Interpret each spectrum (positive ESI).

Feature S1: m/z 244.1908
> 79.0544,13
> 81.0701,81 C6H9+ (C7H17NO3 lost)
> 83.0857,73 C6H11+ (C7H15NO3 lost)
> 85.0651,11
> 93.0699,39
> 95.0856,75 C7H11+ (C6H15NO3 lost)
> 97.0651,23
> 97.1012,49 C7H13+ (C6H13NO3 lost)
> 100.0755,16
> 107.0856,72 C8H11+ (C5H15NO3 lost)
> 109.1012,17
> 110.0964,14
> 111.0805,25
> 114.0913,21
> 121.1013,57 C9H13+ (C4H13NO3 lost)
> 123.1166,10
> 124.1122,21
> 125.0964,15
> 131.0857,16
> 135.1166,16
> 138.1278,18
> 149.1333,11
> 163.1483,152 C12H19+ (CH7NO3 lost)
> 173.1326,47 C13H17+ (H9NO3 lost)
> 180.1748,319 C12H22N+ (CH2O2 + H2O lost)
> 181.1587,63 C12H21O+ (CH5NO2 lost)
> 190.1589,19
> 198.1853,53 C12H24NO+ (CH2O2 lost)
> 208.1696,72 C13H22NO+ (2 H2O lost)
> 209.1537,10
> 226.1804,1000 C13H24NO2+ (H2O lost)
> 227.1644,15
Assignment: Ion C13H26NO3+, likely [M+H]+ of C13H25NO3; structure open. RT 3.7 min.
Ranked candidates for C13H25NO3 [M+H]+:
- 13-amino-13-oxotridecanoic acid, NC(=O)CCCCCCCCCCCC(=O)O (in silico), p=0.21
- other, p=0.79

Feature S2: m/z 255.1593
> 83.0857,19
> 95.0855,56 C7H11+ (C7H12O4 lost)
> 107.0857,25
> 109.1012,177 C8H13+ (C6H10O4 lost)
> 111.0805,37
> 123.0804,17
> 123.1169,33
> 125.0962,34
> 135.0805,46 C9H11O+ (C5H12O3 lost)
> 135.1167,18
> 137.0962,59 C9H13O+ (C5H10O3 lost)
> 139.0754,119 C8H11O2+ (C6H12O2 lost)
> 149.1326,127 C11H17+ (C3H6O4 lost)
> 151.1121,16
> 151.1481,105 C11H19+ (C3H4O4 lost)
> 153.0911,28
> 167.1430,87 C11H19O+ (C3H4O3 lost)
> 175.1476,24
> 177.1273,13
> 191.1430,44 C13H19O+ (CH2O2 + H2O lost)
> 193.1581,29
> 195.1380,1000 C12H19O2+ (C2H4O2 lost)
> 237.1487,15
> 255.1594,98 C14H23O4+ (precursor)
Assignment: Composition C14H23O4+; not identified further. RT 4.1 min.

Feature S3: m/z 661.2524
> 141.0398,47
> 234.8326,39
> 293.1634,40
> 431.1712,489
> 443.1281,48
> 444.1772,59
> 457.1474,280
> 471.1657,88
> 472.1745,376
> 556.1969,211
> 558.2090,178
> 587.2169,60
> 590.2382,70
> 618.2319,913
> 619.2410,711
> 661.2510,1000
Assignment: Unassigned. RT 4.3 min.

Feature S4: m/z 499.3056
> 95.0493,1000 C6H7O+
> 95.0857,247 C7H11+
> 97.0648,906 C6H9O+
> 105.0700,292 C8H9+
> 107.0856,315 C8H11+
> 109.1011,127 C8H13+
> 111.0806,903 C7H11O+
> 119.0857,342 C9H11+
> 121.1013,139 C9H13+
> 123.0805,313 C8H11O+
> 133.1012,325 C10H13+
> 135.0801,146 C9H11O+
> 139.0753,152 C8H11O2+
> 145.1010,445 C11H13+
> 147.1168,475 C11H15+
> 149.0956,230 C10H13O+
> 157.1013,139 C12H13+
> 159.1169,323 C12H15+
> 161.0960,807 C11H13O+
> 161.1327,128 C12H17+
> 163.1114,135 C11H15O+
> 171.1168,156 C13H15+
> 173.1329,111 C13H17+
> 175.1115,248 C12H15O+
> 183.1166,145 C14H15+
> 185.1329,127 C14H17+
> 187.1125,295 C13H15O+
> 189.1272,525 C13H17O+
> 211.1486,156 C16H19+
> 215.1427,112 C15H19O+
> 223.1487,134 C17H19+
> 241.1582,123 C17H21O+
> 265.1946,118 C20H25+
> 325.2162,114 C22H29O2+ (C8H14O4 lost)
> 463.2837,384 C30H39O4+ (2 H2O lost)
> 481.2947,815 C30H41O5+ (H2O lost)
Assignment: Composition C30H43O6+; not identified further. Class: Steroids and steroid derivatives. RT 4.4 min.

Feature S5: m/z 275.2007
> 79.0543,101 C6H7+ (C12H20O2 lost)
> 81.0703,80 C6H9+ (C12H18O2 lost)
> 91.0543,230 C7H7+ (C11H20O2 lost)
> 93.0701,205 C7H9+ (C11H18O2 lost)
> 95.0856,285 C7H11+ (C11H16O2 lost)
> 105.0699,348 C8H9+ (C10H18O2 lost)
> 107.0854,364 C8H11+ (C10H16O2 lost)
> 109.0651,44 C7H9O+ (C11H18O lost)
> 109.1011,92 C8H13+ (C10H14O2 lost)
> 111.0805,113 C7H11O+ (C11H16O lost)
> 119.0856,334 C9H11+ (C9H16O2 lost)
> 121.1012,312 C9H13+ (C9H14O2 lost)
> 131.0856,312 C10H11+ (C8H16O2 lost)
> 133.1013,450 C10H13+ (C8H14O2 lost)
> 135.0803,372 C9H11O+ (C9H16O lost)
> 137.0960,103 C9H13O+ (C9H14O lost)
> 143.0856,64 C11H11+ (C7H16O2 lost)
> 145.1014,379 C11H13+ (C7H14O2 lost)
> 147.1173,187 C11H15+ (C7H12O2 lost)
> 149.0962,61 C10H13O+ (C8H14O lost)
> 157.1012,387 C12H13+ (C6H14O2 lost)
> 159.1171,440 C12H15+ (C6H12O2 lost)
> 169.1009,72
> 171.1167,230 C13H15+ (C5H12O2 lost)
> 173.1326,855 C13H17+ (C5H10O2 lost)
> 175.1120,83 C12H15O+ (C6H12O lost)
> 183.1169,236
> 185.1333,49 C14H17+ (C4H10O2 lost)
> 191.1440,83 C13H19O+ (C5H8O lost)
> 197.1327,86 C15H17+ (C3H10O2 lost)
> 199.1486,206 C15H19+ (C3H8O2 lost)
> 201.1265,86 C14H17O+ (C4H10O lost)
> 239.1800,73 C18H23+ (2 H2O lost)
> 257.1903,194 C18H25O+ (H2O lost)
> 275.2003,1000 C18H27O2+ (precursor)
Assignment: Composition C18H27O2+; not identified further. Class: Prenol lipids. RT 4.6 min.

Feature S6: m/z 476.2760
> 79.0545,61 C6H7+
> 81.0701,150 C6H9+
> 83.0855,22
> 91.0544,34
> 93.0700,87 C7H9+
> 95.0856,147 C7H11+
> 105.0700,31
> 107.0856,75 C8H11+
> 109.1012,76 C8H13+
> 117.0698,13
> 119.0856,456 C9H11+
> 121.1012,43 C9H13+
> 123.1169,21
> 129.0545,12
> 131.0855,20
> 133.1013,20
> 135.0804,96 C9H11O+
> 135.1169,29
> 145.1014,15
> 147.1167,14
> 149.1328,18
> 159.1168,11
> 161.1325,13
> 261.2211,12
> 281.1377,13
> 304.2638,16
> 335.2581,1000 C21H35O3+ (C2H8NO4P lost)
> 415.2131,23
Assignment: lysophosphatidylethanolamine; LPE 18:3; C23H42NO7P; [M+H]+. The chain is known only by its carbons and double bonds. RT 4.8 min.

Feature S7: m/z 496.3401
> 86.0965,208 C5H12N+
> 104.1070,777 C5H14NO+
> 124.9999,85 C2H6O4P+
> 184.0734,1000 C5H15NO4P+
> 258.1100,11
> 313.2732,22
> 478.3293,74 C24H49NO6P+ (H2O lost)
> 496.3395,146 C24H51NO7P+ (precursor)
Assignment: Level 3: LPC 16:0 | C24H50NO7P | [M+H]+. RT 5.1 min.

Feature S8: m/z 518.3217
> 86.0965,109 C5H12N+
> 104.1070,1000 C5H14NO+
> 133.0386,14
> 146.8302,13
> 146.9819,179 C2H5NaO4P+
> 156.8100,14
> 313.2725,119
> 373.2339,16
> 402.8600,15
> 459.2484,654 C21H41NaO7P+ (C3H9N lost)
> 518.3222,175 C24H50NNaO7P+ (precursor)
Assignment: [M+Na]+ of LPC 16:0, C24H50NO7P; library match, given at the level the spectrum supports. Branching and the place of the chain on the backbone are not determined. Compound class: lysophosphatidylcholine. RT 5.1 min.

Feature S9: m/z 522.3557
> 86.0966,175 C5H12N+
> 104.1070,716 C5H14NO+
> 124.9999,79 C2H6O4P+
> 184.0734,1000 C5H15NO4P+
> 258.1111,18
> 259.7755,14
> 339.2927,16
> 504.3461,116 C26H51NO6P+ (H2O lost)
> 522.3561,237 C26H53NO7P+ (precursor)
Assignment: Fragments are those of a lysophosphatidylcholine. Mass fits LPC 18:1, C26H52NO7P, as [M+H]+. Double-bond position and branching are not determined. RT 5.2 min.

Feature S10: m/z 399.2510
> 83.0857,234 C6H11+
> 98.9841,113 H4O4P+
> 101.0961,312 C6H13O+ (piece *CCOCCCC)
> 102.9418,14
> 124.9995,32 C2H6O4P+
> 143.0103,154 C2H8O5P+
> 199.0729,1000 C6H16O5P+
> 225.0859,17
> 243.1008,16
> 299.1616,344 C12H28O6P+ (piece *OP(=O)(OCCOCCCC)OCCOCCCC)
> 348.6706,16
> 399.2541,62 C18H40O7P+ (precursor)
Assignment: Putatively Tri(butoxyethyl)phosphate (C18H39O7P, [M+H]+): C(C)CCOCCOP(=O)(OCCOCCCC)OCCOCCCC Isomers are not excluded. Belongs to Organic acids and derivatives / Organic phosphoric acids and derivatives. RT 5.3 min.

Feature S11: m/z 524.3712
> 86.0966,179 C5H12N+
> 104.1070,779 C5H14NO+
> 125.0000,79 C2H6O4P+
> 184.0734,1000 C5H15NO4P+
> 341.3052,23
> 506.3608,123 C26H53NO6P+ (H2O lost)
> 524.3707,188 C26H55NO7P+ (precursor)
Assignment: LPC 18:0, C26H54NO7P, [M+H]+; lysophosphatidylcholine by its class-specific fragments. RT 5.4 min.

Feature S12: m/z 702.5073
> 79.0545,89 C6H7+
> 81.0701,172 C6H9+
> 83.0857,75 C6H11+
> 85.1013,74 C6H13+
> 89.0598,38
> 91.0543,45 C7H7+
> 93.0699,133 C7H9+
> 95.0856,197 C7H11+
> 97.1012,41 C7H13+
> 105.0700,41 C8H9+
> 107.0855,70 C8H11+
> 109.1012,106 C8H13+
> 112.9998,34
> 117.0696,20
> 119.0857,34
> 121.1012,98 C9H13+
> 123.1167,41 C9H15+
> 131.0856,33
> 133.0857,13
> 133.1011,35
> 135.1167,59 C10H15+
> 137.1324,19
> 145.1012,28
> 147.1169,25
> 149.1326,26
> 159.1170,21
> 161.1326,20
> 169.0262,85 C4H10O5P+
> 173.1326,18
> 184.0735,27
> 239.2369,36
> 261.2216,31
> 313.2739,37
> 317.2475,30
> 335.2586,14
> 573.4880,1000 C37H65O4+ (CH8NO4P lost)
Assignment: Composition C38H73NO8P+; not identified further. Class: Glycerophospholipids. RT 5.5 min.

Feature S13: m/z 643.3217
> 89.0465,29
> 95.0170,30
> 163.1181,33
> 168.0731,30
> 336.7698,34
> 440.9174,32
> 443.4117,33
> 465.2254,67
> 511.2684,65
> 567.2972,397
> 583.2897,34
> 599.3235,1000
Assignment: Unknown. RT 5.8 min.

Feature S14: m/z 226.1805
> 79.0544,235 C6H7+ (C7H17NO2 lost)
> 81.0701,917 C6H9+ (C7H15NO2 lost)
> 83.0494,54 C5H7O+ (C8H17NO lost)
> 83.0857,202 C6H11+ (C7H13NO2 lost)
> 85.0649,66 C5H9O+ (C8H15NO lost)
> 91.0542,184 C7H7+ (C6H17NO2 lost)
> 93.0699,425 C7H9+ (C6H15NO2 lost)
> 95.0856,878 C7H11+ (C6H13NO2 lost)
> 97.0649,103 C6H9O+ (C7H15NO lost)
> 97.1014,79 C7H13+ (C6H11NO2 lost)
> 105.0701,117 C8H9+ (C5H15NO2 lost)
> 107.0856,634 C8H11+ (C5H13NO2 lost)
> 109.0648,67
> 109.1013,152 C8H13+ (C5H11NO2 lost)
> 111.0803,116 C7H11O+ (C6H13NO lost)
> 114.0916,48 C6H12NO+ (C7H12O lost)
> 114.9563,69
> 115.9640,52
> 117.0696,98 C9H9+ (C4H15NO2 lost)
> 121.1012,262 C9H13+ (C4H11NO2 lost)
> 131.0856,506 C10H11+ (C3H13NO2 lost)
> 133.1011,46
> 135.0804,60
> 135.1168,87 C10H15+ (C3H9NO2 lost)
> 145.1011,113 C11H13+ (C2H11NO2 lost)
> 147.1166,188 C11H15+ (C2H9NO2 lost)
> 149.1327,209 C11H17+ (C2H7NO2 lost)
> 161.9696,128
> 163.1483,350 C12H19+ (CH5NO2 lost)
> 173.1326,1000 C13H17+ (2 H2O + NH3 lost)
> 180.1749,189 C12H22N+ (CH2O2 lost)
> 181.1593,47 C12H21O+ (CH3NO lost)
> 191.1431,285 C13H19O+ (H2O + NH3 lost)
> 208.1698,79 C13H22NO+ (H2O lost)
> 209.1536,253 C13H21O2+ (NH3 lost)
> 226.1801,447 C13H24NO2+ (precursor)
Assignment: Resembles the [M+H-H2O]+ spectrum of Brassylic acid (O=C(O)CCCCCCCCCCCC(=O)O, m/z 227.1642); the precursor differs by +HN -O. Ion formula C13H24NO2+. Likely change: O replaced by NH (such as acid to amide). The link is tentative. RT 5.8 min.

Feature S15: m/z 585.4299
> 81.0701,406
> 91.0543,188
> 93.0699,569 C7H9+
> 95.0856,377 C7H11+
> 105.0700,664 C8H9+
> 107.0855,532 C8H11+
> 109.1012,402 C8H13+
> 119.0856,1000 C9H11+
> 121.1012,914 C9H13+
> 131.0856,396 C10H11+
> 133.1012,713 C10H13+
> 135.1169,351 C10H15+
> 137.0964,149
> 143.0859,281 C11H11+
> 145.1012,959 C11H13+
> 147.1168,611 C11H15+
> 157.1013,600 C12H13+
> 159.1168,511 C12H15+
> 161.1330,208 C12H17+
> 167.1070,344
> 169.1017,217 C13H13+
> 171.1169,447 C13H15+
> 173.1324,295 C13H17+
> 175.1481,260 C13H19+
> 183.1169,260 C14H15+
> 185.1328,212 C14H17+
> 187.1478,175 C14H19+
> 195.1170,134 C15H15+
> 197.1326,335 C15H17+
> 199.1482,187 C15H19+
> 203.1431,149 C14H19O+
> 209.1327,306 C16H17+
> 211.1483,323 C16H19+
> 221.1535,238 C14H21O2+ (piece *C=C(C)C=CC12OC1(C)CC(O)CC2(C)C)
> 223.1484,224 C17H19+
> 225.1641,137 C17H21+
Assignment: [M+H]+, C40H56O3, CC(C=CC=C(C)C=CC1=C(C)CC(O)CC1(C)C)=CC=CC=C(C)C=CC=C(C)C=CC12OC1(C)CC(O)CC2(C)C, Antheraxanthin [level 2]. Compound class: Lipids and lipid-like molecules / Prenol lipids. RT 6.0 min.

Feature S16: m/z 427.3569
> 81.0701,85 C6H9+
> 83.0857,898 C6H11+
> 95.0856,94 C7H11+
> 97.1013,83 C7H13+
> 104.9696,36
> 109.1014,59 C8H13+
> 119.0855,54 C9H11+
> 121.1011,50 C9H13+
> 122.8856,42
> 131.1467,45
> 133.1011,153 C10H13+
> 159.1173,85 C12H15+
> 185.1332,41 C14H17+
> 187.1470,47
> 251.1797,64
> 253.1952,173 C19H25+ (C10H22O2 lost)
> 271.2047,65 C19H27O+ (C10H20O lost)
> 391.3360,163 C29H43+ (2 H2O lost)
> 399.8471,48
> 409.3468,1000 C29H45O+ (H2O lost)
> 427.3564,153 C29H47O2+ (precursor)
Assignment: Composition C29H47O2+; not identified further. Class: Steroids and steroid derivatives. RT 6.0 min.

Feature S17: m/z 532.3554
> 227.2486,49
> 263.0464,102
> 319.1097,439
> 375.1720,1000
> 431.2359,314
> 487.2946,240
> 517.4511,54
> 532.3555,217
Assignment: No annotation. RT 6.1 min.

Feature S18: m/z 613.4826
> 79.0545,115 C6H7+
> 81.0701,362 C6H9+
> 83.0854,53 C6H11+
> 91.0543,104 C7H7+
> 93.0699,176 C7H9+
> 95.0856,390 C7H11+
> 97.1008,42 C7H13+
> 105.0698,178 C8H9+
> 107.0857,227 C8H11+
> 109.1013,275 C8H13+
> 119.0857,198 C9H11+
> 121.1016,213 C9H13+
> 123.1169,145 C9H15+
> 131.0856,138 C10H11+
> 133.1012,179 C10H13+
> 135.1168,214 C10H15+
> 145.1015,125 C11H13+
> 147.1169,175 C11H15+
> 149.1324,169 C11H17+
> 159.1169,156 C12H15+
> 161.1324,178 C12H17+
> 163.1479,45 C12H19+
> 171.1162,38 C13H15+
> 173.1327,175 C13H17+
> 175.1482,35 C13H19+
> 177.1650,40
> 187.1482,59 C14H19+
> 199.1469,35
> 259.2059,166 C18H27O+
> 261.2207,179 C18H29O+
> 299.2369,38 C21H31O+
> 335.2574,359 C21H35O3+
> 337.2737,157 C21H37O3+
> 521.4355,104 C36H57O2+ (C3H8O3 lost)
> 595.4730,123 C39H63O4+ (H2O lost)
> 613.4827,1000 C39H65O5+ (precursor)
Assignment: Ion C39H65O5+, likely [M+H]+ of C39H64O5; structure open. Class: Glycerolipids. RT 6.1 min.

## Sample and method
Sample origin: Cucumis melo
Instrument: Q Exactive
Study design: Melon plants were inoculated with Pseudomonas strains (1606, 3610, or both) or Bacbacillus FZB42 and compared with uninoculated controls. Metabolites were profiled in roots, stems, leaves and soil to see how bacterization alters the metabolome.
Material: stem 1
Treatment: uninoculated control
Project: bacterized plants
